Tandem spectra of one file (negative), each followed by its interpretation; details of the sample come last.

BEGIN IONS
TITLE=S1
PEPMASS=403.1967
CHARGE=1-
57.0346 20 C3H5O-
59.0138 100 C2H3O2-
71.9692 18
97.0663 30 C6H9O-
100.9545 22
344.9764 20
END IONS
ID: The ion is C19H31O9-. It comes off at 18.3 min. Collision energy 30.

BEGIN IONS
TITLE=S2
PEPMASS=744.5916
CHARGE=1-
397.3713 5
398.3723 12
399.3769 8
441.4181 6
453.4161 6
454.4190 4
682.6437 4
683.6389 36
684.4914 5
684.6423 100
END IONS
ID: Not annotated. It comes off at 18.3 min. Collision energy 30.

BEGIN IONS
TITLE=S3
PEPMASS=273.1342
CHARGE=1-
59.0139 80 C2H3O2-
87.0087 57 C3H3O3-
213.0777 73 C10H13O5- (loss of C3H8O)
273.1350 100 precursor
END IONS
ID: The ion is C13H21O6-. It comes off at 18.4 min. Collision energy 30.

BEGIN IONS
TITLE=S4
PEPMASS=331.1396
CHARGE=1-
59.0138 100 C2H3O2-
87.0090 11 C3H3O3-
90.9568 7
271.1194 11 C13H19O6- (loss of C2H4O2)
END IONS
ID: The ion is C15H23O8-. It comes off at 18.4 min. Collision energy 30.

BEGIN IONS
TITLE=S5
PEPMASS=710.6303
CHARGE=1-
254.2489 4 C16H32NO-
337.3480 5 C23H45O-
408.3849 8 C26H50NO2-
602.5890 5 C40H76NO2-
650.6099 100 C41H80NO4- (loss of C2H4O2)
651.6133 13
END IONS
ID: The ion is C43H84NO6-. It comes off at 18.4 min. Collision energy 30.

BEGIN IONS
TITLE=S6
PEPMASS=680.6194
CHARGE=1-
223.2076 12 C15H27O-
249.2225 8 C17H29O-
335.3331 7
352.3571 8
378.3742 39 C25H48NO-
379.3769 5
588.5737 4 C39H74NO2- (loss of C3H8O3)
590.5856 6
620.5981 100 C40H78NO3- (loss of C2H4O2)
621.6011 15
END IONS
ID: Ion C42H82NO5-, likely [M+CH3COO]- of C40H79NO3; structure open. Class: Sphingolipids. It comes off at 18.4 min. Collision energy 30.

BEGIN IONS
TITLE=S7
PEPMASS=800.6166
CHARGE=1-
140.0123 6 C2H7NO4P-
148.9532 12
267.2329 77 C17H31O2-
281.2490 28 C18H33O2-
295.2642 100 C19H35O2-
296.2664 7
325.3109 33 C21H41O2-
339.3281 9
353.3429 25 C23H45O2-
800.6136 20 precursor
END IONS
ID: [M-H]- of PE 40:1, C45H88NO8P (rule-based lipid annotation). It comes off at 18.4 min. Collision energy 30.

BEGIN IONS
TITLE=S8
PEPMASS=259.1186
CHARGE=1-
55.9025 18
59.0139 50 C2H3O2-
87.0086 83 C3H3O3-
99.0452 28 C5H7O2-
143.0710 23 C7H11O3-
224.1794 16
259.1193 100 precursor
END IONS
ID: The ion is C12H19O6-. It comes off at 18.4 min. Collision energy 30.

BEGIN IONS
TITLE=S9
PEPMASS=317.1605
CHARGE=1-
59.0137 100 C2H3O2-
87.0089 49 C3H3O3-
95.0505 23 C6H7O-
97.0657 18 C6H9O-
99.0454 52 C5H7O2-
140.0073 17
235.9736 23
278.3310 17
317.1594 37 precursor
END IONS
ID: Ion formula probably C15H25O7-. It comes off at 18.4 min. Collision energy 30.

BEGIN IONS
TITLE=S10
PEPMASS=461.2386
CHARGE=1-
59.0138 100 C2H3O2-
97.0657 34 C6H9O-
99.8983 19
113.0606 26 C6H9O2-
173.0874 21
END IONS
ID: The ion is C22H37O10-. It comes off at 18.4 min. Collision energy 30.

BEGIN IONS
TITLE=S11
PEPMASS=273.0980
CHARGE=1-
59.0139 73 C2H3O2-
87.0087 60 C3H3O3-
113.0595 23
213.0774 100 C10H13O5- (loss of C2H4O2)
273.1002 35 precursor
END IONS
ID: The ion is C12H17O7-. It comes off at 18.4 min. Collision energy 30.

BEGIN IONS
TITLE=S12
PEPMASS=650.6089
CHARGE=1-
254.2489 6 C16H32NO-
337.3477 11 C23H45O-
365.3425 4 C24H45O2-
382.3689 4 C24H48NO2-
383.3531 7 C24H47O3-
408.3848 14 C26H50NO2-
424.3796 6 C26H50NO3-
602.5887 9 C40H76NO2- (loss of CH4O2)
632.5988 5 C41H78NO3- (loss of H2O)
650.6094 100 precursor
END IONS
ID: The ion is C41H80NO4-. It comes off at 18.4 min. Collision energy 30.

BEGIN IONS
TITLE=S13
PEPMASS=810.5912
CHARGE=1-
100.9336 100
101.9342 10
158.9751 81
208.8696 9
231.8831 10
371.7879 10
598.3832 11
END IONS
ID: No annotation. It comes off at 18.4 min. Collision energy 30.

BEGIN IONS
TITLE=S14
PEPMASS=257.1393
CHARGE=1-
59.0142 30 C2H3O2-
87.0087 42 C3H3O3-
115.0406 47 C5H7O3-
153.0920 54 C9H13O2-
257.1389 100 precursor
END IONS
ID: The ion is C13H21O5-. It comes off at 18.4 min. Collision energy 30.

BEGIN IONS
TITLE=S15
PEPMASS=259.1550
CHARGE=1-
59.0139 59 C2H3O2-
73.0290 22 C3H5O2-
86.9669 14
87.0086 100 C3H3O3-
111.0815 19 C7H11O-
143.0722 19 C7H11O3-
259.1562 44 precursor
END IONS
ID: The ion is C13H23O5-. It comes off at 18.4 min. Collision energy 30.

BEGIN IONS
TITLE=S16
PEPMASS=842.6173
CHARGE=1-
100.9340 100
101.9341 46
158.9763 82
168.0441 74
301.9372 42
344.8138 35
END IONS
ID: Unknown. It comes off at 18.4 min. Collision energy 30.

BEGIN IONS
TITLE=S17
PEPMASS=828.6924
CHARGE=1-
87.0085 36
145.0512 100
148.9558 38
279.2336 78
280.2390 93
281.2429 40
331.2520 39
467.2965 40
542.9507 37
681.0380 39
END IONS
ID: No confident match or formula. It comes off at 18.4 min. Collision energy 30.

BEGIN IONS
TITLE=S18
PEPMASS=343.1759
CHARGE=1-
59.0140 100 C2H3O2-
65.9880 25
168.9267 26
END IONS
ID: The ion is C17H27O7-. It comes off at 18.4 min. Collision energy 30.

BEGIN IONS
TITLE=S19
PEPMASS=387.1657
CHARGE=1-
59.0138 100 C2H3O2-
141.0168 95
168.9998 17 C3H5O8-
169.0874 15 C9H13O3-
378.7019 17
END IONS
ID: The ion is C18H27O9-. It comes off at 18.4 min. Collision energy 30.

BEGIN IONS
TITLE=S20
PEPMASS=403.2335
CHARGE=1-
57.0347 39 C3H5O-
59.0140 100 C2H3O2-
65.9167 24
94.0971 24
97.0657 35 C6H9O-
368.8683 28
END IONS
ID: The ion is C20H35O8-. It comes off at 18.4 min. Collision energy 30.

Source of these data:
Organism: Caenorhabditis elegans
Instrument: Thermo Orbitrap ID-X Tribrid
Preparation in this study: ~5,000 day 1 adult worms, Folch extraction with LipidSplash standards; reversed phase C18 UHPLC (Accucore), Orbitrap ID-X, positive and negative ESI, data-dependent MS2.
This injection: medium: NGM plates with OP50, 51 mM NaCl; genotype: osm-8(dr170) ptr-23(dr180) double mutant; material: whole worms (day 1 adults); time: day 1 adult; method: negative mode lipidomics, C18
Data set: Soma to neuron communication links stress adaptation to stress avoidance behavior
